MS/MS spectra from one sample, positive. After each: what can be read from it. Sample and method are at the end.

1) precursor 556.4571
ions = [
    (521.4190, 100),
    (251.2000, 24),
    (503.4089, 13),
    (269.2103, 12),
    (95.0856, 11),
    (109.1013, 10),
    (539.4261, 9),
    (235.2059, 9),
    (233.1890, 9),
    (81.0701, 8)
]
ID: C32H62NO6+; most likely C32H58O6 as [M+NH4]+. No structure assigned. (p = 0.98). Observed at 19.6 min.
Fragment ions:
- 81.0701 = C6H9+
- 95.0856 = C7H11+
- 109.1013 = C8H13+
- 233.1890 = C16H25O+
- 235.2059 = C16H27O+
- 251.2000 = C16H27O2+
- 269.2103 = C16H29O3+
- 503.4089 = C32H55O4+ (loss of 2 H2O + NH3)
- 521.4190 = C32H57O5+ (loss of H2O + NH3)

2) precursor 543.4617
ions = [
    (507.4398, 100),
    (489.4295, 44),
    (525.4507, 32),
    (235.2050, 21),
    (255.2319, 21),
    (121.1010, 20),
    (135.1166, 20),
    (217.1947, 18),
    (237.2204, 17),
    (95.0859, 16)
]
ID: C32H63O6+; most likely C32H62O6 as [M+H]+. No structure assigned. (p = 0.97). Observed at 19.2 min.
Fragment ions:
- 95.0859 = C7H11+
- 121.1010 = C9H13+
- 135.1166 = C10H15+
- 217.1947 = C16H25+
- 235.2050 = C16H27O+
- 237.2204 = C16H29O+
- 255.2319 = C16H31O2+
- 489.4295 = C32H57O3+ (loss of 3 H2O)
- 507.4398 = C32H59O4+ (loss of 2 H2O)
- 525.4507 = C32H61O5+ (loss of H2O)

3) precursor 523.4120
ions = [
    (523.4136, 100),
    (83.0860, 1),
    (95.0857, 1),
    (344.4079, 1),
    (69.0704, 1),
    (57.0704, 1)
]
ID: The ion is C33H56NaO3+. This ion alone may not settle the call. (p = 0.94). Observed at 21.1 min.
Fragment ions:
- 57.0704 = C4H9+
- 69.0704 = C5H9+
- 83.0860 = C6H11+
- 95.0857 = C7H11+
- 523.4136 = C33H56NaO3+ (precursor)

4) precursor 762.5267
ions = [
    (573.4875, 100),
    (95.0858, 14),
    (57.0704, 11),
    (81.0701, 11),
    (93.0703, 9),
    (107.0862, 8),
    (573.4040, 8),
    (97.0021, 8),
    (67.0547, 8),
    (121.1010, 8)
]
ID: Lipid: PG 34:3 (C40H73O10P, [M+NH4]+). Observed at 20.4 min.
Fragment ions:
- 57.0704 = C4H9+
- 67.0547 = C5H7+
- 81.0701 = C6H9+
- 93.0703 = C7H9+
- 95.0858 = C7H11+
- 107.0862 = C8H11+
- 121.1010 = C9H13+
- 573.4875 = C37H65O4+

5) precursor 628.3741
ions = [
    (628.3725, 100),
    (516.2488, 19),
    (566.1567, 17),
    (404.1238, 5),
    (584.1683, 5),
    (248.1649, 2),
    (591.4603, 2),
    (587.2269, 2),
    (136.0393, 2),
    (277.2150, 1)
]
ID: Bemotrizinol, CCCCC(CC)COc1ccc(-c2nc(-c3ccc(OC)cc3)nc(-c3ccc(OCC(CC)CCCC)cc3O)n2)c(O)c1 or a close isomer (C38H49N3O5, [M+H]+). Likely class: Phenol ethers. (p = 1.00). Observed at 20.0 min.
Fragment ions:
- 136.0393 = C7H6NO2+
- 248.1649 = C15H22NO2+
- 404.1238 = C22H18N3O5+
- 516.2488 = C30H34N3O5+
- 628.3725 = C38H50N3O5+ (precursor)
Candidates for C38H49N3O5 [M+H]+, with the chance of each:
- Bemotrizinol, CCCCC(CC)COc1ccc(-c2nc(-c3ccc(OC)cc3)nc(-c3ccc(OCC(CC)CCCC)cc3O)n2)c(O)c1: 0.33
- CCCCCC(CC)Oc1ccc(-c2nc(-c3ccc(OC)cc3)nc(-c3ccc(OCC(CC)CCCC)cc3O)n2)c(O)c1: 0.15
- CCC(CC)CC(C)Oc1ccc(-c2nc(-c3ccc(OC)cc3)nc(-c3ccc(OC(C)CC(CC)CC)cc3O)n2)c(O)c1: 0.06
- CCCCC(CC)COc1cc(O)cc(-c2nc(-c3ccc(OC)cc3)nc(-c3ccc(OCC(CC)CCCC)cc3O)n2)c1: 0.05
- none of these: 0.41

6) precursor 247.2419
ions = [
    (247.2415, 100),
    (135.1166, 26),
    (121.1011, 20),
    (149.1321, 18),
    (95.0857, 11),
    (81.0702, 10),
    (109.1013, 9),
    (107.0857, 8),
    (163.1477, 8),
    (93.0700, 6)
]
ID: The ion is C18H31+. (p = 1.00). Observed at 19.1 min.
Fragment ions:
- 81.0702 = C6H9+
- 93.0700 = C7H9+
- 95.0857 = C7H11+
- 107.0857 = C8H11+
- 109.1013 = C8H13+
- 121.1011 = C9H13+
- 135.1166 = C10H15+
- 149.1321 = C11H17+ (loss of C7H14)
- 163.1477 = C12H19+ (loss of C6H12)
- 247.2415 = C18H31+ (precursor)

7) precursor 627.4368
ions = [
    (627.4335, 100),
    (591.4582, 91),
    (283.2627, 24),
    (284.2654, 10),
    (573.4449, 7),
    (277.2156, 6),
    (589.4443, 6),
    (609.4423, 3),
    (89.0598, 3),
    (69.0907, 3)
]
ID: Unknown. Observed at 20.1 min.

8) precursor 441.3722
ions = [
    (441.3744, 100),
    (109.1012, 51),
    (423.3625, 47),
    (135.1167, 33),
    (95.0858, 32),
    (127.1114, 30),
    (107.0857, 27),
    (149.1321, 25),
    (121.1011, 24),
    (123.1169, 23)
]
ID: The ion is C30H49O2+. Likely class: Prenol lipids. (p = 1.00). Observed at 19.7 min.
Fragment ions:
- 95.0858 = C7H11+
- 107.0857 = C8H11+
- 109.1012 = C8H13+
- 121.1011 = C9H13+
- 123.1169 = C9H15+
- 127.1114 = C8H15O+
- 135.1167 = C10H15+
- 149.1321 = C11H17+
- 423.3625 = C30H47O+ (loss of H2O)
- 441.3744 = C30H49O2+ (precursor)

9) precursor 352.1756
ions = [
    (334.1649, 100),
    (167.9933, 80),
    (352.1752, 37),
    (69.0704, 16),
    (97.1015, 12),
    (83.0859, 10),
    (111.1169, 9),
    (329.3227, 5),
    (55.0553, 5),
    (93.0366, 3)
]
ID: C19H30NOS2+; most likely C19H29NOS2 as [M+H]+. No structure assigned. Likely class: Benzothiazoles. (p = 0.95). Observed at 19.3 min.
Fragment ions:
- 69.0704 = C5H9+
- 83.0859 = C6H11+
- 97.1015 = C7H13+
- 111.1169 = C8H15+
- 167.9933 = C7H6NS2+
- 334.1649 = C19H28NS2+ (loss of H2O)
- 352.1752 = C19H30NOS2+ (precursor)
Candidates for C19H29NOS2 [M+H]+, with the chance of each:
- 1-(1,3-benzothiazol-2-ylsulfanyl)dodecan-2-ol, CCCCCCCCCCC(O)CSc1nc2ccccc2s1: 0.47
- CCCCCCCCCC(C)(O)CSc1nc2ccccc2s1 (in silico): 0.03
- none of these: 0.50

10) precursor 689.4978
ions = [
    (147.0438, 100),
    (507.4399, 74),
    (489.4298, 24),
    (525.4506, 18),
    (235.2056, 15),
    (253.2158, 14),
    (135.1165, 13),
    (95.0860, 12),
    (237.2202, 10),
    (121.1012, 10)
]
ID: C41H69O8+; most likely C41H68O8 as [M+H]+. No structure assigned. (p = 0.79). Observed at 20.0 min.
Fragment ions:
- 95.0860 = C7H11+
- 121.1012 = C9H13+
- 135.1165 = C10H15+
- 147.0438 = C9H7O2+
- 235.2056 = C16H27O+
- 237.2202 = C16H29O+
- 253.2158 = C16H29O2+
- 489.4298 = C32H57O3+
- 507.4399 = C32H59O4+
- 525.4506 = C32H61O5+

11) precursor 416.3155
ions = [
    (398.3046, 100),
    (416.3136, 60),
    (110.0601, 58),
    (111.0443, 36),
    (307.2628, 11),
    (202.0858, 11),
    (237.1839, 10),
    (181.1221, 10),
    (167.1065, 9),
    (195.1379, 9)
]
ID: The ion is C26H42NO3+. (p = 0.94). Observed at 19.9 min.
Fragment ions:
- 110.0601 = C6H8NO+
- 111.0443 = C6H7O2+
- 167.1065 = C10H15O2+
- 181.1221 = C11H17O2+
- 195.1379 = C12H19O2+
- 202.0858 = C12H12NO2+
- 237.1839 = C15H25O2+
- 307.2628 = C20H35O2+
- 398.3046 = C26H40NO2+ (loss of H2O)
- 416.3136 = C26H42NO3+ (precursor)

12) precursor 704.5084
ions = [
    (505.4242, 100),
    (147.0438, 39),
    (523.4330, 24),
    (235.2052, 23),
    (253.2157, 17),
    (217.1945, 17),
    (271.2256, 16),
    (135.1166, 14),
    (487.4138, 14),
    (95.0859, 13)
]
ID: C41H70NO8+; most likely C41H66O8 as [M+NH4]+. No structure assigned. (p = 0.96). Observed at 20.4 min.
Fragment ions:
- 95.0859 = C7H11+
- 135.1166 = C10H15+
- 147.0438 = C9H7O2+
- 217.1945 = C16H25+
- 235.2052 = C16H27O+
- 253.2157 = C16H29O2+
- 271.2256 = C16H31O3+
- 487.4138 = C32H55O3+
- 505.4242 = C32H57O4+

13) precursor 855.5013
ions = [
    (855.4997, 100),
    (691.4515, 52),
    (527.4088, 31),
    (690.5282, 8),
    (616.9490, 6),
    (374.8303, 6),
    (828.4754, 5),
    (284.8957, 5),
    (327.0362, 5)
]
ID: Unknown. Observed at 21.3 min.

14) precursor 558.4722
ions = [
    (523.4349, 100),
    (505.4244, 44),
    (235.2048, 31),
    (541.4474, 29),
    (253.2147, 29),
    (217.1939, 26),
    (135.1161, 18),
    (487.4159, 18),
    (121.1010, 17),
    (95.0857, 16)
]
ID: C32H64NO6+; most likely C32H60O6 as [M+NH4]+. No structure assigned. (p = 0.95). Observed at 18.9 min.
Fragment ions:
- 95.0857 = C7H11+
- 121.1010 = C9H13+
- 135.1161 = C10H15+
- 235.2048 = C16H27O+
- 505.4244 = C32H57O4+ (loss of 2 H2O + NH3)
- 523.4349 = C32H59O5+ (loss of H2O + NH3)
- 541.4474 = C32H61O6+ (loss of NH3)
Candidates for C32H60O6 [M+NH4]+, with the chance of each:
- Malyngolide dimer, CCCCCCCCCC1(CO)CCC(C)C(=O)OC(CO)(CCCCCCCCC)CCC(C)C(=O)O1: 0.15
- none of these: 0.85

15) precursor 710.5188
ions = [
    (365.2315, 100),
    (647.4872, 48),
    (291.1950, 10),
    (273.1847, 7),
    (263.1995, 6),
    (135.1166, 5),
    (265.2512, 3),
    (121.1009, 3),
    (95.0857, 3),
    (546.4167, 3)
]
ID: Unknown. Observed at 20.7 min.

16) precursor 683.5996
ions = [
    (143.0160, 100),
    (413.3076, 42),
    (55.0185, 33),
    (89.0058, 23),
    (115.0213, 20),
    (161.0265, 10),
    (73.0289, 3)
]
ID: Unknown. Observed at 21.4 min.

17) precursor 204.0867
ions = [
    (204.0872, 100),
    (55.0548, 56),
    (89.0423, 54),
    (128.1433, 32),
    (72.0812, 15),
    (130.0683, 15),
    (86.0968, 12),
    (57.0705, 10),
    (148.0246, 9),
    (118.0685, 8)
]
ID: The ion is C9H18NS2+. (p = 0.94). Observed at 20.2 min.
Fragment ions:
- 55.0548 = C4H7+
- 57.0705 = C4H9+
- 72.0812 = C4H10N+
- 86.0968 = C5H12N+
- 89.0423 = C4H9S+
- 118.0685 = C5H12NS+ (loss of C4H6S)
- 128.1433 = C8H18N+ (loss of CS2)
- 130.0683 = C6H12NS+ (loss of C3H6S)
- 148.0246 = C5H10NS2+ (loss of C4H8)
- 204.0872 = C9H18NS2+ (precursor)

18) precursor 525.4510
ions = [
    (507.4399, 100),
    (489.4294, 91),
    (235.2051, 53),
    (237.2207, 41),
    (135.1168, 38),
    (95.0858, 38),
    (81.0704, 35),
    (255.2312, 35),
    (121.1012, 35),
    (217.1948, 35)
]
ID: Best ion formula, uncertain: C32H61O5+. (p = 0.70). Observed at 19.3 min.
Fragment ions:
- 81.0704 = C6H9+
- 95.0858 = C7H11+
- 121.1012 = C9H13+
- 135.1168 = C10H15+
- 217.1948 = C16H25+
- 235.2051 = C16H27O+
- 237.2207 = C16H29O+
- 255.2312 = C16H31O2+
- 489.4294 = C32H57O3+ (loss of 2 H2O)
- 507.4399 = C32H59O4+ (loss of H2O)

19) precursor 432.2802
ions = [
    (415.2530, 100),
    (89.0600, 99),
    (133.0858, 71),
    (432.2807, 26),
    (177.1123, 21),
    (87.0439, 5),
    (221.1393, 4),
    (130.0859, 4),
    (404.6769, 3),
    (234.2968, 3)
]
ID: Nonaethylene glycol, OCCOCCOCCOCCOCCOCCOCCOCCOCCO or a close isomer (C18H38O10, [M+NH4]+). Likely class: Organooxygen compounds. (p = 0.93). Observed at 21.4 min.
Fragment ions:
- 87.0439 = C4H7O2+
- 89.0600 = C4H9O2+
- 133.0858 = C6H13O3+
- 177.1123 = C8H17O4+
- 415.2530 = C18H39O10+ (loss of NH3)
- 432.2807 = C18H42NO10+ (precursor)
Candidates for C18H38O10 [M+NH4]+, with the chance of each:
- Nonaethylene glycol, OCCOCCOCCOCCOCCOCCOCCOCCOCCO: 0.43
- none of these: 0.57

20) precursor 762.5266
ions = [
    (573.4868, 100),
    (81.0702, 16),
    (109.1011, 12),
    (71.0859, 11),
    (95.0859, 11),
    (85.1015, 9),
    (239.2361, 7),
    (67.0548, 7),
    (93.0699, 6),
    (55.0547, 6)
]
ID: phosphatidylglycerol (or its isomer BMP); PG 34:3; C40H73O10P; [M+NH4]+. Observed at 19.7 min.
Fragment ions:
- 55.0547 = C4H7+
- 67.0548 = C5H7+
- 71.0859 = C5H11+
- 81.0702 = C6H9+
- 85.1015 = C6H13+
- 93.0699 = C7H9+
- 95.0859 = C7H11+
- 109.1011 = C8H13+
- 239.2361 = C16H31O+
- 573.4868 = C37H65O4+

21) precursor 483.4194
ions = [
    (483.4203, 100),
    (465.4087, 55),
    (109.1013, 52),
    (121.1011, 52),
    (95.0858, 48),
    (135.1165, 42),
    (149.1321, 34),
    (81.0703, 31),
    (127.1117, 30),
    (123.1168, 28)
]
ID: The ion is C33H55O2+. (p = 0.97). Observed at 20.8 min.
Fragment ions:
- 81.0703 = C6H9+
- 95.0858 = C7H11+
- 109.1013 = C8H13+
- 121.1011 = C9H13+
- 123.1168 = C9H15+
- 127.1117 = C8H15O+
- 135.1165 = C10H15+
- 149.1321 = C11H17+
- 465.4087 = C33H53O+ (loss of H2O)
- 483.4203 = C33H55O2+ (precursor)

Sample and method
Organism or sample type: Solanum
Instrument: Q Exactive Plus
Preparation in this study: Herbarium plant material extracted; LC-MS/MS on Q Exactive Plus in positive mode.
Method: positive mode, Q Exactive Plus
Material: herbarium plant specimen
Dataset: RFA Herbarium Solanum samples 2018
Tags: Solanum, Herbarium
